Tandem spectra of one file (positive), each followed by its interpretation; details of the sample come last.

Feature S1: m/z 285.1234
285.1246|114 C16H17N2O3+ precursor;
268.0966|368 C16H14NO3+ (loss of NH3);
239.1789|61;
222.0921|23 C15H12NO+ (loss of CH5NO2);
208.0752|139 C14H10NO+ (loss of C2H7NO2);
200.0702|105 C12H10NO2+ (loss of C4H7NO);
197.1306|28;
196.0754|33 C13H10NO+ (loss of C3H7NO2);
183.1175|32;
180.0806|59 C13H10N+;
144.0805|38 C10H10N+;
140.1433|53;
130.0651|999 C9H8N+;
126.1278|60;
126.0922|21;
105.0706|24;
86.0966|48;
84.0807|23;
84.0448|26;
81.0337|226 C5H5O+;
72.0811|25;
70.0654|46
Annotation: Level 3: C16H16N2O3 | [M+H]+ | O=C(O)C(Cc1c[nH]c2ccccc12)NCc1ccco1 or isomer. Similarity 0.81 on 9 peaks. Eluted at 161 s.

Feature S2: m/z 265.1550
265.1548|35 C14H21N2O3+ precursor;
166.0864|175 C9H12NO2+ (*NC(Cc1ccccc1)C(=O)O);
120.0809|112 C8H10N+ phenylalanine immonium;
98.0601|22;
86.0969|20;
72.0811|999 C4H10N+ valine immonium;
55.0547|42 C4H7+
Annotation: Neutral formula C14H20N2O3 ([M+H]+); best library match Valylphenylalanine, SMILES CC(C)C(N)C(=O)NC(Cc1ccccc1)C(=O)O. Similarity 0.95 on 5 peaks. Eluted at 157 s.

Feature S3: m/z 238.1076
238.1071|102 C12H16NO4+ precursor;
220.1342|26;
220.0977|48 C12H14NO3+ (loss of H2O);
220.0264|21;
192.1019|80 C11H14NO2+ (loss of CH2O2);
182.0813|277 C9H12NO3+ (loss of C3H4O);
178.0865|40;
164.0706|999 C9H10NO2+ (loss of C3H6O2);
136.0749|22;
122.0602|167 C7H8NO+;
120.0807|165 C8H10N+;
57.0340|62 C3H5O+
Annotation: Likely formula C12H15NO4 ([M+H]+, ion C12H16NO4+). Eluted at 160 s.
Structure candidates for C12H15NO4 [M+H]+, most likely first: 11% CCC(=O)Nc1cc(CCC(=O)O)ccc1O (in silico); 89% other

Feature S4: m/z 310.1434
310.1436|999 C19H20NO3+ precursor;
292.1171|73;
137.0794|93;
136.0756|199 C8H10NO+;
120.0807|141 C8H10N+;
116.0705|82 C5H10NO2+;
86.0966|261 C5H12N+;
84.0812|160 C5H10N+;
72.0811|101 C4H10N+;
70.0655|258 C4H8N+;
55.0549|54 C4H7+
Annotation: Ion formula probably C19H20NO3+. Eluted at 158 s.

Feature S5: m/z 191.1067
191.1065|690 C12H15O2+ precursor;
173.0961|110 C12H13O+ (loss of H2O);
163.1117|999 C11H15O+ (loss of CO);
163.0759|168 C10H11O2+ (loss of C2H4);
163.0396|44;
149.0961|297 C10H13O+ (loss of C2H2O);
149.0834|55;
149.0599|36;
147.0801|91 C10H11O+ (loss of C2H4O);
145.1012|388 C11H13+ (loss of CH2O2);
145.0643|39;
135.1168|249 C10H15+ (loss of C2O2);
135.0803|79 C9H11O+ (loss of C3H4O);
133.1010|35;
131.0854|521 C10H11+ (loss of C2H4O2);
129.0697|32;
126.0287|33;
121.1012|48 C9H13+ (loss of C3H2O2);
121.0651|40 C8H9O+ (loss of C4H6O);
119.0856|129 C9H11+ (loss of C3H4O2);
117.0695|62 C9H9+ (loss of C3H6O2);
107.0855|117 C8H11+ (loss of C4H4O2);
105.0700|61 C8H9+ (loss of C4H6O2);
93.0701|100 C7H9+ (loss of C5H6O2);
91.0545|92 C7H7+;
84.0804|28;
79.0547|95 C6H7+;
67.0547|89 C5H7+;
56.9653|33
Annotation: Composition C12H15O2+; not identified further. Possibly formed in the source. Eluted at 152 s.

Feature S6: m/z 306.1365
306.1369|999 C16H21ClN3O+ precursor;
289.1554|36;
288.1263|29 C16H19ClN3+ (loss of H2O);
181.1055|54;
180.1022|110;
179.0370|332 C9H8ClN2+;
167.0811|24;
149.0712|12;
128.1068|67 C7H14NO+;
126.0911|20 C7H12NO+;
120.0809|11;
112.9705|9;
107.0488|11;
86.0965|89 C5H12N+;
84.0808|23 C5H10N+;
84.0445|11;
83.0857|10;
72.0811|16 C4H10N+;
72.0446|38 C3H6NO+;
70.0654|19 C4H8N+;
69.0701|12
Annotation: Likely formula C16H20ClN3O ([M+H]+, ion C16H21ClN3O+). Eluted at 159 s.
Structure candidates for C16H20ClN3O [M+H]+, most likely first: 24% CC(=O)NCCCC(C)Nc1ccnc2cc(Cl)ccc12; 3% CC(=O)NCCCCCNc1ccnc2cc(Cl)ccc12 (in silico); 73% other

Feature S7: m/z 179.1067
179.1064|311 C11H15O2+ precursor;
161.0960|149 C11H13O+ (loss of H2O);
155.9746|27;
137.0961|120 C9H13O+ (loss of C2H2O);
137.0599|27 C8H9O2+ (loss of C3H6);
133.1012|318 C10H13+ (loss of CH2O2);
133.0646|26 C9H9O+ (loss of C2H6O);
119.0855|999 C9H11+ (loss of C2H4O2);
117.0699|50 C9H9+ (loss of C2H6O2);
105.0699|69 C8H9+ (loss of C3H6O2);
91.0542|154 C7H7+ (loss of C4H8O2);
67.0550|20 C5H7+
Annotation: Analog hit: 3-hydroxy-4,6-nonadienoic acid | CCC=CC=CC(O)CC(=O)O | [M+H-H2O]+ | delta +26.0157 | +C2H2. That gives C11H15O2+. Reads as C2H2 more (two carbons and a double bond). Treat the relationship as a lead only. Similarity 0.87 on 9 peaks. Eluted at 155 s.

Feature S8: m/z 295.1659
295.1663|999 C15H23N2O4+ precursor;
276.8495|19;
249.1612|29;
193.8726|19;
154.1232|73 C9H16NO+;
136.0760|61 C8H10NO+;
130.0856|23;
120.0807|63 C8H10N+;
118.0864|76 C5H12NO2+;
116.0706|243 C5H10NO2+;
102.0917|27 C5H12NO+;
98.0600|92 C5H8NO+;
96.0444|607 C5H6NO+;
86.0966|77 C5H12N+;
84.0812|68 C5H10N+;
83.0491|21;
81.0336|42 C5H5O+;
78.9981|16;
72.0811|226 C4H10N+;
70.0656|40 C4H8N+;
57.0705|32 C4H9+;
55.0547|28 C4H7+
Annotation: Composition C15H23N2O4+; not identified further. Eluted at 154 s.

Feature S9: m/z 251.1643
251.1645|999 C15H23O3+ precursor;
233.1536|286 C15H21O2+ (loss of H2O);
215.1436|117 C15H19O+ (loss of 2 H2O);
209.1175|86 C12H17O3+ (loss of C3H6);
205.1587|163 C14H21O+ (loss of CH2O2);
195.1376|85 C12H19O2+ (loss of C3H4O);
193.1223|213 C12H17O2+ (loss of C3H6O);
191.1431|159 C13H19O+ (loss of C2H4O2);
187.1482|79 C14H19+ (loss of CH2O2 + H2O);
177.1275|61 C12H17O+ (loss of C3H6O2);
175.1118|159 C12H15O+ (loss of C3H8O2);
173.1324|162 C13H17+ (loss of C2H6O3);
163.1480|113 C12H19+ (loss of C3H4O3);
163.1120|106 C11H15O+ (loss of C4H8O2);
159.1169|58 C12H15+ (loss of C3H8O3);
149.1324|52 C11H17+;
149.0962|96 C10H13O+;
147.1168|124 C11H15+;
145.1011|107 C11H13+;
135.1171|64 C10H15+;
135.0803|59 C9H11O+;
133.1011|209 C10H13+;
131.0854|71 C10H11+;
123.1171|55 C9H15+;
121.1012|60 C9H13+;
119.0855|84 C9H11+;
109.1012|137 C8H13+;
109.0648|193 C7H9O+;
107.0855|198 C8H11+;
105.0700|129 C8H9+;
99.0804|116 C6H11O+;
97.0649|75 C6H9O+;
95.0855|261 C7H11+;
95.0491|62 C6H7O+;
93.0699|198 C7H9+;
81.0701|268 C6H9+
Annotation: Composition C15H23O3+; not identified further. Eluted at 154 s.

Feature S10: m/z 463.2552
463.2506|72 C23H35N4O6+ precursor;
446.2289|279 C23H32N3O6+ (loss of NH3);
445.2451|34;
420.2125|109 C21H30N3O6+ (loss of C2H5N);
392.2209|31;
347.1963|25;
347.1599|100 C18H23N2O5+;
346.1769|70 C18H24N3O4+;
321.1448|27;
301.1557|32;
293.1503|47 C15H21N2O4+;
282.1801|31;
281.1505|36;
275.1389|36;
265.1544|30;
263.1394|25;
248.1279|208 C14H18NO3+;
231.1022|107 C14H15O3+;
211.1435|27;
202.1221|134 C13H16NO+;
189.0909|43 C12H13O2+;
183.1129|109 C9H15N2O2+;
182.0812|53 C9H12NO3+;
165.0548|34;
155.1175|33;
136.0754|40 C8H10NO+;
129.1024|54 C6H13N2O+;
120.0807|42 C8H10N+;
112.1121|46 C7H14N+;
110.0710|45 C5H8N3+;
86.0966|126 C5H12N+;
84.0811|72 C5H10N+;
81.0336|29;
72.0811|999 C4H10N+;
70.0655|114 C4H8N+;
55.0547|48 C4H7+
Annotation: Likely formula C23H34N4O6 ([M+H]+, ion C23H35N4O6+). Eluted at 159 s.

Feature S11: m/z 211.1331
211.1328|295 C12H19O3+ precursor;
193.1222|354 C12H17O2+ (loss of H2O);
175.1117|136 C12H15O+ (loss of 2 H2O);
169.0866|22 C9H13O3+ (loss of C3H6);
167.1180|46;
165.1272|41 C11H17O+ (loss of CH2O2);
157.1014|34 C12H13+ (loss of 3 H2O);
155.0701|186 C8H11O3+ (*CC1C(=O)CCC1CC(=O)O);
151.1117|670 C10H15O+ (*C1CCC(=O)C1CC=CCC);
151.0757|58 C9H11O2+ (loss of C3H8O);
149.0959|34 C10H13O+ (loss of C2H6O2);
147.1168|247 C11H15+ (loss of CH2O2 + H2O);
141.0004|21;
137.0597|81 C8H9O2+ (loss of C4H10O);
133.1011|999 C10H13+ (loss of C2H6O3);
131.0855|63 C10H11+ (loss of C2H8O3);
125.0599|22 C7H9O2+ (loss of C5H10O);
123.1166|37 C9H15+ (loss of C3H4O3);
119.0855|44 C9H11+ (loss of C3H8O3);
109.1014|23 C8H13+;
109.0649|79 C7H9O+;
107.0855|61 C8H11+;
105.0699|124 C8H9+;
97.0650|22 C6H9O+;
95.0490|49 C6H7O+;
93.0699|135 C7H9+;
91.0543|96 C7H7+;
85.0648|54 C5H9O+;
83.0492|35 C5H7O+;
81.0701|69 C6H9+;
71.0496|24 C4H7O+;
70.0653|21;
69.0703|126 C5H9+ (*CC=CCC);
67.0544|25 C5H7+;
57.0704|22 C4H9+ (*C=CCC)
Annotation: Neutral formula C12H18O3 ([M+H]+); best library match Jasmonic acid, SMILES O=C1CCC(CC(=O)O)C1CC=CCC. Eluted at 154 s.

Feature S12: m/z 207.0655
207.0651|875 C11H11O4+ precursor;
194.0621|35;
189.0735|28;
189.0547|106 C11H9O3+ (loss of H2O);
179.1183|55;
179.0701|361 C10H11O3+ (loss of CO);
165.0543|95 C9H9O3+ (loss of C2H2O);
163.0755|306 C10H11O2+ (loss of CO2);
161.0958|59;
161.0598|999 C10H9O2+ (loss of CH2O2);
147.0805|40;
147.0440|76 C9H7O2+ (loss of C2H4O2);
145.0647|609 C10H9O+ (loss of CH2O3);
143.0488|172 C10H7O+ (loss of CH2O2 + H2O);
137.0597|26;
133.0650|43 C9H9O+ (loss of C2H2O3);
123.0441|48 C7H7O2+ (loss of C4H4O2);
117.0699|209 C9H9+ (loss of C2H2O4);
115.0541|49 C9H7+ (loss of C2H4O4);
105.0698|36
Annotation: Composition C11H11O4+; not identified further. Eluted at 160 s.

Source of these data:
Source: Homo sapiens
Instrument: Q Exactive
Sample metadata: treatment: Rox diet; time: 14 days before diet; material: feces; clinical group: rheumatoid arthritis
Study: Pilot Data - Human Rheumatoid arthritis
